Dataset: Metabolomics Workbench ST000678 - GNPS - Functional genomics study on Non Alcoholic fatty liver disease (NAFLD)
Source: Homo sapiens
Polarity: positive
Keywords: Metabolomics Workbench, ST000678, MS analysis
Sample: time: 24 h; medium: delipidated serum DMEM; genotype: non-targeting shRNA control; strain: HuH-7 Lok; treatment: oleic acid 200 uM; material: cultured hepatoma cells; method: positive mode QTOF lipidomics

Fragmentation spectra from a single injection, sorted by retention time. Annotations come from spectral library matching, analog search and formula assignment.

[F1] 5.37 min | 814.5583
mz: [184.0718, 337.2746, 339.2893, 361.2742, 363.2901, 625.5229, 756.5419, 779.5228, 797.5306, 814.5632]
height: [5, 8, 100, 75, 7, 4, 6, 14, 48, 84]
ann: [null, "C21H37O3+", "C21H39O3+", "C23H37O3+", "C23H39O3+", "C41H69O4+", null, "C44H76O9P+", "C44H78O10P+", "precursor"]
Annotation?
Ion C44H81NO10P+, likely [M+NH4]+ of C44H77O10P; structure open.

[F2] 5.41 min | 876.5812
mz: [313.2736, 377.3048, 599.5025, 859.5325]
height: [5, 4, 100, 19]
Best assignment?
Unknown.

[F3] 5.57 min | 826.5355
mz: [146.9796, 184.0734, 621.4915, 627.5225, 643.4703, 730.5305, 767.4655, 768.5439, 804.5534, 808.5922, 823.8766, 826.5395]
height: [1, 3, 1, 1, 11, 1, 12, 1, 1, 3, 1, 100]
ann: [null, null, null, null, null, null, "C43H69NaO8P+", null, null, null, null, "precursor"]
What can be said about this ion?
Ion C46H78NNaO8P+, likely [M+Na]+ of C46H78NO8P; structure open. Class: Glycerophospholipids.

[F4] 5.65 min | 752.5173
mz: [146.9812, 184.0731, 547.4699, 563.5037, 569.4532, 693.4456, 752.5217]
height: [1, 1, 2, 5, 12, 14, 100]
ann: ["C2H5NaO4P+", null, null, null, null, "C37H67NaO8P+", "precursor"]
Best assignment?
Ion C40H76NNaO8P+, likely [M+Na]+ of C40H76NO8P; structure open.

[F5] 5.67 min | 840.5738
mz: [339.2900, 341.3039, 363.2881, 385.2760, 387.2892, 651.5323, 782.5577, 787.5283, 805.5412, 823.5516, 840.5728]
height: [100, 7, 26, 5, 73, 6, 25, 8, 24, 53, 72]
ann: ["C21H39O3+", "C21H41O3+", "C23H39O3+", null, "C25H39O3+", null, null, "C46H76O8P+", "C46H78O9P+", "C46H80O10P+", "precursor"]
Annotation?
Ion C46H83NO10P+, likely [M+NH4]+ of C46H79O10P; structure open. Class: Glycerophospholipids.

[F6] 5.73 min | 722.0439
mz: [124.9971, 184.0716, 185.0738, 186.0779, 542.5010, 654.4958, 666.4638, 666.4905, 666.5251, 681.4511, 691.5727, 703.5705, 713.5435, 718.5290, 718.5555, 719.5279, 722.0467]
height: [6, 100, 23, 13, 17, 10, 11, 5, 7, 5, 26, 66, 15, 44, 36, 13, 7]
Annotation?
No annotation.

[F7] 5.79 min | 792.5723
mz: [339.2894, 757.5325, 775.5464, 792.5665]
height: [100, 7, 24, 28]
ann: ["C21H39O3+", null, "C42H80O10P+", "precursor"]
What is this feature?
Ion C42H83NO10P+, likely [M+NH4]+ of C42H79O10P; structure open.

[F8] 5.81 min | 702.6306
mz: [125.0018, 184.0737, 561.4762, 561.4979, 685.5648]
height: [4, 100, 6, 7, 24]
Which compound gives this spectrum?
No annotation.

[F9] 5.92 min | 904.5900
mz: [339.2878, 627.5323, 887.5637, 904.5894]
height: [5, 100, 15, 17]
ann: ["C21H39O3+", "C41H71O4+", "C47H84O13P+", "precursor"]
Which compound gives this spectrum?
Ion C47H87NO13P+, likely [M+NH4]+ of C47H83O13P; structure open. Class: Glycerophospholipids.

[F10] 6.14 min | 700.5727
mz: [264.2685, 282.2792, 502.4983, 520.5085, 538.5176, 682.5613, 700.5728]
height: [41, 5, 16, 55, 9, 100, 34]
ann: ["C18H34N+", "C18H36NO+", "C34H64NO+", "C34H66NO2+", "C34H68NO3+", "C40H76NO7+", "precursor"]
Annotation?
Fragments are those of a hexosylceramide. Mass fits HexCer 18:1;O2/16:0, C40H77NO8, as [M+H]+.

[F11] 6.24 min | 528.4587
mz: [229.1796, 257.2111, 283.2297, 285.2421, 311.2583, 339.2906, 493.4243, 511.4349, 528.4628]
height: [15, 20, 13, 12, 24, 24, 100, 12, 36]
ann: ["C13H25O3+", "C15H29O3+", "C20H29N+•", "C17H33O3+", "C19H35O3+", "C21H39O3+", "C31H57O4+", "C31H59O5+", "precursor"]
What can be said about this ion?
[M+NH4]+ of DG 28:1, C31H58O5 (rule-based lipid annotation).

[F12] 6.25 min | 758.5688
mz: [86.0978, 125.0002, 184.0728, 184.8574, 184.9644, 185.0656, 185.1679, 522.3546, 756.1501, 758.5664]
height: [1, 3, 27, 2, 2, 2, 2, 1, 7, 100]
ann: [null, "C2H6O4P+", "C5H15NO4P+", null, null, null, null, "C26H53NO7P+", null, "precursor"]
What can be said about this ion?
phosphatidylcholine; PC 34:2; C42H80NO8P; [M+H]+.

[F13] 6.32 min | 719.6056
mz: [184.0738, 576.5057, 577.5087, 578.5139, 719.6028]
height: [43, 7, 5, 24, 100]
ann: ["C5H15NO4P+", null, null, null, "precursor"]
What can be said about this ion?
Level 3: SM 35:0;O2 | C40H83N2O6P | [M+H]+.

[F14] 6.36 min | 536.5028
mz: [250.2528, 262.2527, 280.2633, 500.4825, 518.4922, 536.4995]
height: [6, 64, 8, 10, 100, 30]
ann: ["C17H32N+", "C18H32N+", "C18H34NO+", "C34H62NO+", "C34H64NO2+", "precursor"]
Annotation?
Ion C34H66NO3+, likely [M+H]+ of C34H65NO3; structure open. Class: Sphingolipids.

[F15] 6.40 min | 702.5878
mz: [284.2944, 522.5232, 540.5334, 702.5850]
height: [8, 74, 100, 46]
ann: ["C18H38NO+", "C34H68NO2+", "C34H70NO3+", "precursor"]
Best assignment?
Tentative: HexCer 34:0;O2 (C40H79NO8, [M+H]+).

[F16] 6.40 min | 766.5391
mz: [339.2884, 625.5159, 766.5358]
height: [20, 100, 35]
ann: ["C21H39O3+", null, "precursor"]
What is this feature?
phosphatidylethanolamine; PE 38:5; C43H76NO8P; [M+H]+.

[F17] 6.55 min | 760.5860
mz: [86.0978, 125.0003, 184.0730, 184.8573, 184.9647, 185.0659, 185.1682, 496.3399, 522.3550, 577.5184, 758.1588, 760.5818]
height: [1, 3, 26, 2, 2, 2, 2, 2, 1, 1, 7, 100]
ann: [null, "C2H6O4P+", "C5H15NO4P+", null, null, null, null, "C24H51NO7P+", "C26H53NO7P+", "C37H69O4+", null, "precursor"]
Which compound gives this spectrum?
phosphatidylcholine; PC 34:1; C42H82NO8P; [M+H]+.

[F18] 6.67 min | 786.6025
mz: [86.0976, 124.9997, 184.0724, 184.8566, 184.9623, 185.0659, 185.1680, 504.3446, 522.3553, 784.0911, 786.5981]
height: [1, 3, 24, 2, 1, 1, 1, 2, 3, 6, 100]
ann: ["C5H12N+", "C2H6O4P+", "C5H15NO4P+", null, null, null, null, "C26H51NO6P+", "C26H53NO7P+", null, "precursor"]
What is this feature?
Level 3: PC 36:2 | C44H84NO8P | [M+H]+.

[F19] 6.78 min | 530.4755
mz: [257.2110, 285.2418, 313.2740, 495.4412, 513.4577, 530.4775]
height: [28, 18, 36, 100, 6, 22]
ann: ["C15H29O3+", "C17H33O3+", "C19H37O3+", "C31H59O4+", null, "precursor"]
What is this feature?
[M+NH4]+ of DG 28:0, C31H60O5 (rule-based lipid annotation). Only the total of carbons and double bonds is known.

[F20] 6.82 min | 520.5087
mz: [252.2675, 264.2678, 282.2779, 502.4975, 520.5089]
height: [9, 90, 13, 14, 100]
ann: ["C17H34N+", "C18H34N+", "C18H36NO+", "C34H64NO+", "precursor"]
Which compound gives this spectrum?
Ion formula C34H66NO2+; adduct and structure open. Class: Sphingolipids.
